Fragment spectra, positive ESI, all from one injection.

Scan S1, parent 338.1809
peaks = [(58.0651,132,"C3H8N+"),(74.0600,338,"C3H8NO+"),(88.0756,118,"C4H10NO+"),(98.0600,151,"C5H8NO+"),(118.0862,399,"C5H12NO2+"),(142.0863,109,"C7H12NO2+"),(144.1019,157,"C7H14NO2+"),(160.0968,1000,"C7H14NO3+"),(202.0777,521),(306.1548,206,"C13H24NO7+ (CH4O lost)"),(320.1244,104),(320.1703,266,"C14H26NO7+ (H2O lost)"),(321.1079,133),(338.1812,921,"C14H28NO8+ (precursor)")]
Best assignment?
Ion C14H28NO8+, likely [M+H]+ of C14H27NO8; structure open. Confidence 0.94. Retention time: 88 s.

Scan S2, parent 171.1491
peaks = [(46.0651,306,"C2H8N+"),(55.0543,88,"C4H7+"),(69.0699,85,"C5H9+"),(72.0444,311,"C3H6NO+ (C6H13N lost)"),(83.0855,225,"C6H11+ (C3H8N2O lost)"),(89.0709,542,"C3H9N2O+ (C6H10 lost)"),(111.0440,141),(111.0804,281,"C7H11O+ (C2H8N2 lost)"),(125.0961,114,"C8H13O+ (CH6N2 lost)"),(130.9818,89),(143.0022,85),(146.9935,84),(147.9930,235),(171.1492,1000,"C9H19N2O+ (precursor)")]
Identity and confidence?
Ion C9H19N2O+, likely [M+H]+ of C9H18N2O; structure open. Confidence 0.91. Retention time: 58 s.
Candidates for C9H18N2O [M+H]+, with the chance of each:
37% 3-Cyclohexyl-1,1-dimethylurea, CN(C)C(=O)NC1CCCCC1
63% something else

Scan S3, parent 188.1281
peaks = [(69.0335,44,"C4H5O+"),(83.0492,31),(83.0855,88,"C6H11+"),(84.0444,123,"C4H6NO+"),(84.0808,90,"C5H10N+"),(111.0440,80,"C6H7O2+ (C3H11NO lost)"),(112.0757,445,"C6H10NO+ (C3H8O2 lost)"),(114.0549,32),(126.0549,58,"C6H8NO2+ (C3H10O lost)"),(128.0706,159,"C6H10NO2+ (C3H8O lost)"),(130.0862,1000,"C6H12NO2+ (C3H6O lost)"),(170.0812,90),(170.1176,72,"C9H16NO2+ (H2O lost)"),(188.1281,241,"C9H18NO3+ (precursor)")]
What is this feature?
The ion is C9H18NO3+. Confidence 0.99. Retention time: 99 s.

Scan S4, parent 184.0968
peaks = [(72.0807,348,"C4H10N+"),(84.0444,155,"C4H6NO+"),(97.0647,106,"C6H9O+ (C3H5NO2 lost)"),(110.0963,118,"C7H12N+ (C2H2O3 lost)"),(124.0756,130,"C7H10NO+ (C2H4O2 lost)"),(125.0596,124,"C7H9O2+ (C2H5NO lost)"),(138.0913,405,"C8H12NO+ (CH2O2 lost)"),(142.0498,124,"C6H8NO3+ (C3H6 lost)"),(142.0862,130,"C7H12NO2+ (C2H2O lost)"),(156.1018,1000,"C8H14NO2+ (CO lost)"),(160.9168,108),(166.0862,135,"C9H12NO2+ (H2O lost)"),(166.1226,294),(184.0968,973,"C9H14NO3+ (precursor)")]
Identity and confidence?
The ion is C9H14NO3+. May be an in-source fragment. Confidence 1.00. Retention time: 94 s.

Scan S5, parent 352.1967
peaks = [(74.0601,177,"C3H8NO+"),(83.0491,81,"C5H7O+"),(88.0757,148,"C4H10NO+"),(98.0601,91,"C5H8NO+"),(100.0757,165,"C5H10NO+"),(111.0440,83,"C6H7O2+"),(112.0757,89,"C6H10NO+"),(118.0862,148,"C5H12NO2+"),(160.0969,118,"C7H14NO3+"),(174.1125,984,"C8H16NO3+"),(188.1282,93,"C9H18NO3+"),(202.0777,288),(334.1861,97,"C15H28NO7+ (H2O lost)"),(352.1969,1000,"C15H30NO8+ (precursor)")]
Best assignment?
The ion is C15H30NO8+. Confidence 0.99. Retention time: 69 s.

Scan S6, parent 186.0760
peaks = [(84.0444,116,"C4H6NO+"),(96.0444,99,"C5H6NO+ (C3H6O3 lost)"),(97.0284,50,"C5H5O2+ (C3H7NO2 lost)"),(97.0648,55,"C6H9O+ (C2H3NO3 lost)"),(98.0600,198,"C5H8NO+ (C3H4O3 lost)"),(126.0549,534,"C6H8NO2+ (C2H4O2 lost)"),(127.0389,59,"C6H7O3+ (C2H5NO lost)"),(138.0549,1000,"C7H8NO2+ (CH4O2 lost)"),(140.0706,90,"C7H10NO2+ (CH2O2 lost)"),(144.0655,518,"C6H10NO3+ (C2H2O lost)"),(158.0811,84,"C7H12NO3+ (CO lost)"),(168.0655,250,"C8H10NO3+ (H2O lost)"),(168.1019,59),(186.0761,392,"C8H12NO4+ (precursor)")]
Best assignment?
The ion is C8H12NO4+. Class: Organooxygen compounds. Confidence 1.00. Retention time: 101 s.

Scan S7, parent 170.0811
peaks = [(60.0444,174,"C2H6NO+"),(82.0651,193,"C5H8N+ (C3H4O3 lost)"),(83.0491,745,"C5H7O+ (C3H5NO2 lost)"),(84.0444,710,"C4H6NO+ (C4H6O2 lost)"),(86.0600,208,"C4H8NO+ (C4H4O2 lost)"),(98.0600,108,"C5H8NO+ (C3H4O2 lost)"),(110.0600,376,"C6H8NO+ (C2H4O2 lost)"),(110.0681,136),(111.0440,717,"C6H7O2+ (C2H5NO lost)"),(126.0549,212,"C6H8NO2+ (C2H4O lost)"),(128.0706,1000,"C6H10NO2+ (C2H2O lost)"),(152.0706,220,"C8H10NO2+ (H2O lost)"),(152.1070,315),(170.0812,447,"C8H12NO3+ (precursor)")]
Which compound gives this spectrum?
The ion is C8H12NO3+. Confidence 1.00. Retention time: 79 s.

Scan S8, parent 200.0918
peaks = [(70.0651,206,"C4H8N+"),(84.0444,326,"C4H6NO+"),(86.0964,241,"C5H12N+"),(88.0757,292,"C4H10NO+"),(98.0600,531,"C5H8NO+"),(108.0443,271,"C6H6NO+ (C3H8O3 lost)"),(126.0549,697,"C6H8NO2+ (C3H6O2 lost)"),(140.0706,697,"C7H10NO2+ (C2H4O2 lost)"),(141.0546,223,"C7H9O3+ (C2H5NO lost)"),(158.0811,870,"C7H12NO3+ (C2H2O lost)"),(182.0812,569,"C9H12NO3+ (H2O lost)"),(182.1176,399),(194.9435,540),(200.0917,1000,"C9H14NO4+ (precursor)")]
Annotation?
The ion is C9H14NO4+. May be an in-source fragment. Confidence 1.00. Retention time: 82 s.

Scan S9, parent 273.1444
peaks = [(70.0651,48,"C4H8N+"),(72.0808,45,"C4H10N+"),(86.0600,43,"C4H8NO+"),(86.0964,95,"C5H12N+"),(88.0757,170,"C4H10NO+"),(110.0600,65,"C6H8NO+"),(140.0705,45,"C7H10NO2+"),(182.0812,85,"C9H12NO3+ (C3H9NO2 lost)"),(186.1125,53,"C9H16NO3+ (C3H5NO2 lost)"),(202.0777,196),(213.1234,183,"C10H17N2O3+ (C2H4O2 lost)"),(214.1074,292,"C10H16NO4+ (C2H5NO lost)"),(231.1339,1000,"C10H19N2O4+ (C2H2O lost)"),(273.1444,326,"C12H21N2O5+ (precursor)")]
Best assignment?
The ion is C12H21N2O5+. Confidence 0.99. Retention time: 106 s.

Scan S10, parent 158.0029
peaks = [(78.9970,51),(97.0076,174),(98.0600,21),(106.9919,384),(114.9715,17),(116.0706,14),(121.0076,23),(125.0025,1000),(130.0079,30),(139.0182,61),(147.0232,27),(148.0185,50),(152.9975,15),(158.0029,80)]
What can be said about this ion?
Unassigned. Retention time: 83 s.

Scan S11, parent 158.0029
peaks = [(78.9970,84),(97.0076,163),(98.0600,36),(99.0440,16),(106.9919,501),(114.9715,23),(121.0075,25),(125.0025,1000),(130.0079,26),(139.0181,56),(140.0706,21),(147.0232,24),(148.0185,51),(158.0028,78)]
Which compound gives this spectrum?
No annotation. Retention time: 95 s.

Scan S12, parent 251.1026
peaks = [(59.0492,115,"C3H7O+"),(86.0964,40),(101.0597,181,"C5H9O2+"),(123.0804,200),(161.1073,87,"C10H13N2+ (C2H2O4 lost)"),(189.1022,65,"C11H13N2O+ (CH2O3 lost)"),(193.0860,18,"C11H13O3+ (CH2N2O lost)"),(202.0777,22),(205.1223,20),(207.1127,19,"C11H15N2O2+ (CO2 lost)"),(233.0920,114,"C12H13N2O3+ (H2O lost)"),(233.1172,20),(233.1285,30),(251.1027,1000,"C12H15N2O4+ (precursor)")]
What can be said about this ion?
The ion is C12H15N2O4+. Confidence 1.00. Retention time: 103 s.

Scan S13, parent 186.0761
peaks = [(60.0444,189,"C2H6NO+"),(70.0651,141,"C4H8N+"),(83.0492,169,"C5H7O+"),(84.0444,260,"C4H6NO+"),(98.0600,423,"C5H8NO+ (C3H4O3 lost)"),(126.0549,1000,"C6H8NO2+ (C2H4O2 lost)"),(127.0389,151,"C6H7O3+ (C2H5NO lost)"),(128.0706,159,"C6H10NO2+ (C2H2O2 lost)"),(138.0549,700,"C7H8NO2+ (CH4O2 lost)"),(140.0705,155,"C7H10NO2+ (CH2O2 lost)"),(144.0655,791,"C6H10NO3+ (C2H2O lost)"),(168.0655,374,"C8H10NO3+ (H2O lost)"),(168.1019,170),(186.0761,932,"C8H12NO4+ (precursor)")]
Identity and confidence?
The ion is C8H12NO4+. Confidence 1.00. Retention time: 68 s.

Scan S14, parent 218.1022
peaks = [(84.0444,204,"C4H6NO+"),(96.0444,101,"C5H6NO+"),(98.0600,143,"C5H8NO+"),(99.0440,93,"C5H7O2+"),(111.0440,121,"C6H7O2+"),(126.0549,419,"C6H8NO2+ (C3H8O3 lost)"),(138.0549,1000,"C7H8NO2+ (C2H8O3 lost)"),(158.0600,234),(159.0679,98),(168.0655,305,"C8H10NO3+ (CH6O2 lost)"),(176.9329,159),(194.9434,707),(200.0918,98,"C9H14NO4+ (H2O lost)"),(202.0777,368)]
What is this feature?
The ion is C9H16NO5+. Confidence 1.00. Retention time: 93 s.

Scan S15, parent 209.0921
peaks = [(74.0237,100,"C2H4NO2+"),(94.0651,616,"C6H8N+"),(113.0597,104),(120.0443,151,"C7H6NO+ (C3H7NO2 lost)"),(136.0757,302,"C8H10NO+ (C2H3NO2 lost)"),(146.0600,339,"C9H8NO+ (CH5NO2 lost)"),(149.0961,107),(150.0549,145,"C8H8NO2+ (C2H5NO lost)"),(150.0913,184),(174.0549,204,"C10H8NO2+ (H2O + NH3 lost)"),(191.0815,199),(192.0655,408,"C10H10NO3+ (NH3 lost)"),(202.0777,131),(209.0920,1000,"C10H13N2O3+ (precursor)")]
What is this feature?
[M+H]+ of C10H12N2O3. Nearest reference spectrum Kynurenine, Nc1ccccc1C(=O)CC(N)C(=O)O; the fit is partial, so an isomer is as likely. (Organooxygen compounds). Retention time: 106 s.

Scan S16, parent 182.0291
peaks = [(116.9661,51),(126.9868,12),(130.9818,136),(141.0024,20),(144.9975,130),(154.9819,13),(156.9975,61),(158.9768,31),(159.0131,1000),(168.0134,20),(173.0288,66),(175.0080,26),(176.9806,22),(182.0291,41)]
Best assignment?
Not annotated. Retention time: 60 s.

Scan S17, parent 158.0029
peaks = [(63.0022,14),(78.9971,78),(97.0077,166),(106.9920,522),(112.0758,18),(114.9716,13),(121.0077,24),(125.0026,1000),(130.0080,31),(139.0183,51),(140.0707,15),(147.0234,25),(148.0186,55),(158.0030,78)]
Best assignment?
Unassigned. Retention time: 72 s.

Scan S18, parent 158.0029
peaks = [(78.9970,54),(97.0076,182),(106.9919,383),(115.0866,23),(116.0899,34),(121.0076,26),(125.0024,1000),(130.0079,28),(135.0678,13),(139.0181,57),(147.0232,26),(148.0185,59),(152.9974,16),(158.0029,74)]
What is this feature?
Not annotated. Retention time: 77 s.

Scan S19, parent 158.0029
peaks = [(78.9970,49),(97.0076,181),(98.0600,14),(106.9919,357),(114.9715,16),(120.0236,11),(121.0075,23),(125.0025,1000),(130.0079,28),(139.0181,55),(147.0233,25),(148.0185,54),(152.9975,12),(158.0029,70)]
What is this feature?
Not annotated. Retention time: 89 s.

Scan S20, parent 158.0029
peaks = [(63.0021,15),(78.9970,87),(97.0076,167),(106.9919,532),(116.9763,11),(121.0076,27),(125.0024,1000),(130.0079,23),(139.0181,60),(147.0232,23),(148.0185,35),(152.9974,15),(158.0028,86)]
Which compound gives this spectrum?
No confident match or formula. Retention time: 58 s.

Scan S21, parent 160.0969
peaks = [(72.0444,333,"C3H6NO+ (C4H8O2 lost)"),(74.0601,310,"C3H8NO+ (C4H6O2 lost)"),(84.0444,1000,"C4H6NO+ (C3H8O2 lost)"),(86.0600,363,"C4H8NO+ (C3H6O2 lost)"),(88.0393,223,"C3H6NO2+ (C4H8O lost)"),(98.0600,299,"C5H8NO+ (C2H6O2 lost)"),(101.0597,352,"C5H9O2+ (C2H5NO lost)"),(102.0549,245,"C4H8NO2+ (C3H6O lost)"),(113.9637,275),(115.9793,178),(128.0706,312,"C6H10NO2+ (CH4O lost)"),(131.9743,358),(142.0863,231,"C7H12NO2+ (H2O lost)"),(160.0968,711,"C7H14NO3+ (precursor)")]
Best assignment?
The ion is C7H14NO3+. Confidence 1.00. Retention time: 68 s.

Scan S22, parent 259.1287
peaks = [(70.0651,275,"C4H8N+"),(72.0808,11),(84.0444,110,"C4H6NO+"),(84.0808,14),(86.0965,18),(126.0549,23),(130.0499,50,"C5H8NO3+"),(130.0862,1000,"C6H12NO2+"),(138.0549,14),(202.0777,56),(213.1231,18),(242.1023,207,"C11H16NO5+ (NH3 lost)"),(259.1289,81,"C11H19N2O5+ (precursor)")]
Which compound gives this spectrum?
Ion C11H19N2O5+, likely [M+H]+ of C11H18N2O5; structure open. Class: Carboxylic acids and derivatives. Confidence 1.00. Retention time: 104 s.
Candidates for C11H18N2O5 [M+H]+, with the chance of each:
14% COC(=O)C1CCCN1C(=O)CCC(N)C(=O)O (in silico)
86% something else

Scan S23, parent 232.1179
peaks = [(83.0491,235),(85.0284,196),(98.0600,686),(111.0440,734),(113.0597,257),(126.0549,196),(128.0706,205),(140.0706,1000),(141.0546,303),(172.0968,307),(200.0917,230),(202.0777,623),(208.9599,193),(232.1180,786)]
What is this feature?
Unassigned. Retention time: 78 s.

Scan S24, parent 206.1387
peaks = [(71.0491,118,"C4H7O+"),(74.0600,401,"C3H8NO+"),(86.0964,303,"C5H12N+"),(88.0757,84,"C4H10NO+"),(97.0647,164,"C6H9O+"),(99.0440,589,"C5H7O2+"),(112.0756,74,"C6H10NO+ (C3H10O3 lost)"),(114.0549,71),(118.0862,572,"C5H12NO2+ (C4H8O2 lost)"),(132.1018,136,"C6H14NO2+ (C3H6O2 lost)"),(156.0655,103),(174.1124,152,"C8H16NO3+ (CH4O lost)"),(202.0777,85),(206.1385,1000,"C9H20NO4+ (precursor)")]
Identity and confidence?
The ion is C9H20NO4+. Confidence 0.99. Retention time: 81 s.

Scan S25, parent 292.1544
peaks = [(84.0444,15,"C4H6NO+"),(98.0600,24,"C5H8NO+"),(114.0549,15,"C5H8NO2+"),(128.0706,16,"C6H10NO2+"),(136.0758,15,"C8H10NO+"),(192.1383,67,"C12H18NO+"),(202.0777,99),(203.0806,15),(245.1130,15),(260.1492,17),(274.1074,24),(274.1440,25,"C16H20NO3+ (H2O lost)"),(275.1028,25),(292.1544,1000,"C16H22NO4+ (precursor)")]
What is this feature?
Ion C16H22NO4+, likely [M+H]+ of C16H21NO4; structure open. Confidence 0.73. Retention time: 101 s.

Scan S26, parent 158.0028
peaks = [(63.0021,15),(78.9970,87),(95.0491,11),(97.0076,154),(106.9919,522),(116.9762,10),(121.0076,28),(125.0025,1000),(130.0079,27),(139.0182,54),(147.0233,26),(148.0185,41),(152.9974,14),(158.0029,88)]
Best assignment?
Unknown. Retention time: 66 s.

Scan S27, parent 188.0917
peaks = [(60.0444,211,"C2H6NO+"),(72.0444,159,"C3H6NO+"),(83.0491,229,"C5H7O+"),(84.0444,1000,"C4H6NO+"),(85.0284,216,"C4H5O2+"),(86.0600,236,"C4H8NO+"),(86.0964,203,"C5H12N+"),(110.0600,278,"C6H8NO+ (C2H6O3 lost)"),(111.0440,284,"C6H7O2+ (C2H7NO2 lost)"),(126.0549,398,"C6H8NO2+ (C2H6O2 lost)"),(128.0705,745,"C6H10NO2+ (C2H4O2 lost)"),(146.0811,578,"C6H12NO3+ (C2H2O lost)"),(170.0811,367,"C8H12NO3+ (H2O lost)"),(188.0917,896,"C8H14NO4+ (precursor)")]
Which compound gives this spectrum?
The ion is C8H14NO4+. Confidence 1.00. Retention time: 84 s.

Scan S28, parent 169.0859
peaks = [(43.0179,103,"C2H3O+"),(81.0699,365,"C6H9+ (C3H4O3 lost)"),(84.9597,162),(95.0856,69,"C7H11+ (C2H2O3 lost)"),(109.0648,1000,"C7H9O+ (C2H4O2 lost)"),(111.0441,160,"C6H7O2+ (C3H6O lost)"),(123.0805,473),(130.9818,91),(131.9818,138),(144.9976,297),(145.9974,602),(146.0009,109),(146.9933,346),(169.0860,255,"C9H13O3+ (precursor)")]
Annotation?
The ion is C9H13O3+. Confidence 1.00. Retention time: 55 s.

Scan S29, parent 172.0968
peaks = [(57.0335,58,"C3H5O+"),(60.0444,43,"C2H6NO+"),(69.0335,67,"C4H5O+"),(85.0648,111,"C5H9O+ (C3H5NO2 lost)"),(95.0491,44,"C6H7O+ (C2H7NO2 lost)"),(96.0444,490,"C5H6NO+ (C3H8O2 lost)"),(98.0600,76,"C5H8NO+ (C3H6O2 lost)"),(110.0600,84,"C6H8NO+ (C2H6O2 lost)"),(112.0757,49,"C6H10NO+ (C2H4O2 lost)"),(113.0597,434,"C6H9O2+ (C2H5NO lost)"),(121.0076,67),(139.0182,72),(154.0863,235,"C8H12NO2+ (H2O lost)"),(172.0968,1000,"C8H14NO3+ (precursor)")]
Which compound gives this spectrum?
The ion is C8H14NO3+. Confidence 0.99. Retention time: 93 s.

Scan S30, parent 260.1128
peaks = [(84.0808,68,"C5H10N+"),(86.0964,64,"C5H12N+"),(130.0862,50,"C6H12NO2+"),(147.1128,69),(152.0706,155,"C8H10NO2+"),(154.0863,81,"C8H12NO2+"),(160.0968,73,"C7H14NO3+"),(182.0812,103,"C9H12NO3+ (C2H6O3 lost)"),(200.0918,60,"C9H14NO4+ (C2H4O2 lost)"),(212.0918,46,"C10H14NO4+ (CH4O2 lost)"),(214.1074,282,"C10H16NO4+ (CH2O2 lost)"),(224.0918,88,"C11H14NO4+ (2 H2O lost)"),(242.1023,52,"C11H16NO5+ (H2O lost)"),(260.1129,1000,"C11H18NO6+ (precursor)")]
Which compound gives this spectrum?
Ion C11H18NO6+, likely [M+H]+ of C11H17NO6; structure open. Class: Carboxylic acids and derivatives. Confidence 0.95. Retention time: 86 s.

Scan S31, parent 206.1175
peaks = [(74.0600,26,"C3H8NO+"),(86.0964,328,"C5H12N+"),(88.0757,16,"C4H10NO+"),(98.0601,12),(103.0389,34),(132.1018,12),(160.0756,12),(160.1121,13),(174.1125,35),(188.0704,14),(188.1069,17,"C12H14NO+ (H2O lost)"),(188.1280,13),(202.0777,103),(206.1175,1000,"C12H16NO2+ (precursor)")]
What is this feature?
The ion is C12H16NO2+. Confidence 0.98. Retention time: 89 s.

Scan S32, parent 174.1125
peaks = [(73.0648,250,"C4H9O+"),(74.0601,228,"C3H8NO+"),(84.0444,310,"C4H6NO+ (C4H10O2 lost)"),(84.0808,430,"C5H10N+ (C3H6O3 lost)"),(86.0601,232,"C4H8NO+ (C4H8O2 lost)"),(88.0757,274,"C4H10NO+ (C4H6O2 lost)"),(97.0284,223,"C5H5O2+ (C3H11NO lost)"),(98.0601,1000,"C5H8NO+ (C3H8O2 lost)"),(101.0597,366,"C5H9O2+ (C3H7NO lost)"),(114.0550,769,"C5H8NO2+ (C3H8O lost)"),(116.0706,771,"C5H10NO2+ (C3H6O lost)"),(142.0863,459,"C7H12NO2+ (CH4O lost)"),(156.0656,539),(174.1125,749,"C8H16NO3+ (precursor)")]
Best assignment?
The ion is C8H16NO3+. May be an in-source fragment. Confidence 1.00. Retention time: 70 s.

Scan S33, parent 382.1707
peaks = [(60.0444,80,"C2H6NO+"),(84.0444,124,"C4H6NO+"),(96.0443,86,"C5H6NO+"),(98.0600,115,"C5H8NO+"),(111.0441,67,"C6H7O2+"),(126.0549,467,"C6H8NO2+"),(138.0549,1000,"C7H8NO2+"),(144.0655,477,"C6H10NO3+"),(168.0655,401,"C8H10NO3+"),(186.0761,598,"C8H12NO4+"),(200.0918,105,"C9H14NO4+"),(202.0777,304),(204.0866,722,"C8H14NO5+"),(218.1023,66,"C9H16NO5+")]
Identity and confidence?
Ion C15H28NO10+, likely [M+H]+ of C15H27NO10; structure open. Class: Organooxygen compounds. Confidence 0.98. Retention time: 78 s.

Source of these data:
Source given for the study: environmental samples
Run details: extract: PPL solid-phase extraction; material: algae extract 45% in marine DOM; method: laboratory 19
Dataset: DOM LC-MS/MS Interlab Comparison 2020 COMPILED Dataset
